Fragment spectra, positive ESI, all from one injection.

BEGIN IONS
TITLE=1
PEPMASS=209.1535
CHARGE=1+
99.0444 100 C5H7O2+
153.0909 88 C9H13O2+
109.1014 79 C8H13+
99.0808 73 C6H11O+
133.1011 59 C10H13+
93.0703 47 C7H9+
151.1116 41 C10H15O+
209.1534 32 precursor
127.0754 32 C7H11O2+
109.0651 30 C7H9O+
107.0858 29 C8H11+
173.1324 28 C13H17+
123.0805 26 C8H11O+
135.0804 26 C9H11O+
111.0807 24 C7H11O+
191.1428 23 C13H19O+
83.0497 23 C5H7O+
81.0704 19 C6H9+
121.1013 19 C9H13+
105.0702 18 C8H9+
131.0856 18 C10H11+
149.0961 17 C10H13O+
END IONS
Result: Composition C13H21O2+; not identified further. (p = 1.00). Elutes at 132 s.

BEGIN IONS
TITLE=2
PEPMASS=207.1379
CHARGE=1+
95.0859 100 C7H11+
149.0960 86 C10H13O+
123.0805 53 C8H11O+
207.1378 49 precursor
189.1272 23 C13H17O+
119.0857 20 C9H11+
107.0858 19 C8H11+
161.1323 18 C12H17+
165.1273 15 C11H17O+
147.1167 15 C11H15+
121.1013 14 C9H13+
85.0653 11 C5H9O+
150.0993 11
135.1168 10 C10H15+
105.0702 10 C8H9+
96.0892 9
113.0599 8 C6H9O2+
109.0650 8 C7H9O+
93.0703 7 C7H9+
147.0803 6 C10H11O+
123.1168 6 C9H15+
137.0960 6 C9H13O+
END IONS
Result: Composition C13H19O2+; not identified further. (p = 1.00). Elutes at 121 s.

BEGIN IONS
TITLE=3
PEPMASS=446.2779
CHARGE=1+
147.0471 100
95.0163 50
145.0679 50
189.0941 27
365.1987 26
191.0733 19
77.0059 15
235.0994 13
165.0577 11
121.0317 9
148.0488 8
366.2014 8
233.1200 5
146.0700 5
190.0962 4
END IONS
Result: Unassigned. Elutes at 138 s.

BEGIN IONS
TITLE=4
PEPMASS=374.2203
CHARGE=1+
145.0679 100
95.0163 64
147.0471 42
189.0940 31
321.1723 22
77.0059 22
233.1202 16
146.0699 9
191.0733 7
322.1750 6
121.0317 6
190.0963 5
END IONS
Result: Unknown. Elutes at 131 s.

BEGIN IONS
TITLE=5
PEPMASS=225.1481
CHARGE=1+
167.0701 100 C9H11O3+
123.0806 53 C8H11O+
99.0444 42 C5H7O2+
149.0961 41 C10H13O+
207.1379 36 C13H19O2+
139.0753 33 C8H11O2+
121.1013 33 C9H13+
107.0858 29 C8H11+
119.0857 26 C9H11+
205.0907 25
177.0546 24
109.0651 23 C7H9O+
93.0703 22 C7H9+
161.1324 21 C12H17+
95.0496 21 C6H7O+
125.0962 19 C8H13O+
225.1483 18 precursor
121.0649 17 C8H9O+
137.0961 17 C9H13O+
111.0807 17 C7H11O+
95.0860 16 C7H11+
97.0663 16
END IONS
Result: Composition C13H21O3+; not identified further. (p = 1.00). Elutes at 127 s.

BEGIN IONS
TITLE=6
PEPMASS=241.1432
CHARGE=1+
99.0444 100 C5H7O2+
223.1325 38 C13H19O3+
123.0805 28 C8H11O+
207.1378 26
149.0981 26
95.0495 26 C6H7O+
109.0650 24 C7H9O+
205.1221 23 C13H17O2+
107.0870 21
111.0807 19 C7H11O+
135.0821 19
97.0652 18 C6H9O+
125.0961 17 C8H13O+
127.0770 17
163.1116 16 C11H15O+
241.1469 16
109.0287 15 C6H5O2+
95.0860 15 C7H11+
200.1278 14
165.0911 14 C10H13O2+
137.0961 13 C9H13O+
93.0713 13
END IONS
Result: Likely formula C13H20O4 ([M+H]+, ion C13H21O4+). (p = 0.84). Elutes at 127 s.

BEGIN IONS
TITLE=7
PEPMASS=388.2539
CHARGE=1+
89.0602 100 C4H9O2+ (*CCOCCO)
133.0860 70 C6H13O3+ (*CCOCCOCCO)
371.2271 27 C16H35O9+
177.1120 20 C8H17O4+ (*CCOCCOCCOCCO)
372.2307 7
134.0893 5
90.0635 5
END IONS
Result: C16H34O9, seen as [M+NH4]+; assigned to Octaethylene glycol, OCCOCCOCCOCCOCCOCCOCCOCCO. Likely class: Organooxygen compounds. (p = 0.90). Elutes at 124 s.
Structure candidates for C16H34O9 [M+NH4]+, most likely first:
Octaethylene glycol, OCCOCCOCCOCCOCCOCCOCCOCCO 90%
something else 10%

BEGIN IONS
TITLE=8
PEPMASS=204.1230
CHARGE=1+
123.0806 100 C8H11O+
187.0965 81 C9H15O4+
141.0909 39 C8H13O2+
169.0858 35 C9H13O3+
151.0753 30 C9H11O2+
95.0860 23 C7H11+
81.0704 18 C6H9+
124.0839 12
188.0995 10
105.0702 9 C8H9+
79.0548 7 C6H7+
142.0945 5
170.0894 5
145.1011 5
115.0391 4 C5H7O3+
163.1116 4
END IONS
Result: Composition C9H18NO4+; not identified further. (p = 1.00). Elutes at 126 s.

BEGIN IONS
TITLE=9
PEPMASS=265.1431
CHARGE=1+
265.1430 100 precursor
193.0858 54 C11H13O3+
111.0443 39 C6H7O2+
175.0752 34 C11H11O2+
147.0803 24 C10H11O+
159.1167 19 C12H15+
159.0804 18 C11H11O+
187.1116 17 C13H15O+
105.0702 16 C8H9+
119.0857 16 C9H11+
145.1011 15 C11H13+
189.0909 14 C12H13O2+
95.0496 14 C6H7O+
247.1325 14 C15H19O3+
133.0648 12 C9H9O+
131.0855 10 C10H11+
229.1222 10 C15H17O2+
211.1115 10 C15H15O+
161.0959 8 C11H13O+
201.1273 8 C14H17O+
93.0703 8 C7H9+
155.1065 8 C9H15O2+
END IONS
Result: Composition C15H21O4+; not identified further. (p = 1.00). Elutes at 127 s.

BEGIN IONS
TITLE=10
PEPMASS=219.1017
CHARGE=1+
219.1015 100 precursor
189.0910 80 C12H13O2+
190.0584 52
211.0818 32
174.0674 31 C11H10O2+•
201.0909 31 C13H13O2+
159.0804 25 C11H11O+
131.0856 21 C10H11+
190.0972 15
175.0748 12 C11H11O2+
157.0649 11 C11H9O+
141.0699 11 C11H9+
161.0983 9
123.0806 9 C8H11O+
177.0511 9
186.0674 9 C12H10O2+•
151.0754 9 C9H11O2+
129.0699 9 C10H9+
169.0672 8
191.1072 8 C12H15O2+
177.0911 7 C11H13O2+
202.0952 6
END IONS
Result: Composition C13H15O3+; not identified further. (p = 1.00). Elutes at 137 s.

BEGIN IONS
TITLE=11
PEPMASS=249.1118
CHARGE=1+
249.1119 100 precursor
159.0804 24 C11H11O+
187.0753 20 C12H11O2+
131.0856 11 C10H11+
204.0779 11 C12H12O3+•
189.0910 10 C12H13O2+
231.1015 8 C14H15O3+
129.0700 7 C10H9+
161.0960 7 C11H13O+
171.0802 6 C12H11O+
157.0647 5 C11H9O+
221.1169 4 C13H17O3+
216.0779 4 C13H12O3+•
188.0790 4
160.0836 3
145.0649 3 C10H9O+
219.1012 3 C13H15O3+
143.0855 3 C11H11+
199.0751 3 C13H11O2+
173.0596 3 C11H9O2+
141.0697 3 C11H9+
205.0831 3
END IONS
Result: Composition C14H17O4+; not identified further. (p = 1.00). Elutes at 139 s.

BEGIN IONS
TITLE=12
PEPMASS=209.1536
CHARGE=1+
123.0806 100 C8H11O+
151.1117 77 C10H15O+
133.1012 56 C10H13+
99.0445 54 C5H7O2+
99.0808 44 C6H11O+
153.0909 35 C9H13O2+
125.0962 35 C8H13O+
93.0703 33 C7H9+
209.1535 30 precursor
109.1015 28 C8H13+
107.0858 26 C8H11+
173.1324 25 C13H17+
119.0857 21 C9H11+
135.0804 21 C9H11O+
105.0702 20 C8H9+
121.1014 20 C9H13+
109.0650 20 C7H9O+
149.1325 19 C11H17+
191.1429 18 C13H19O+
85.0653 18 C5H9O+
81.0704 16 C6H9+
131.0856 16 C10H11+
END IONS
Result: Composition C13H21O2+; not identified further. (p = 1.00). Elutes at 143 s.

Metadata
Listed for the study as a whole: Homo sapiens, environmental samples
MS platform: Orbitrap (Q-Exactive)
Study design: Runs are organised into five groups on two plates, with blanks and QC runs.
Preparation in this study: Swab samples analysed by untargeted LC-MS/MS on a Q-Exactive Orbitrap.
Sample metadata: material: swab
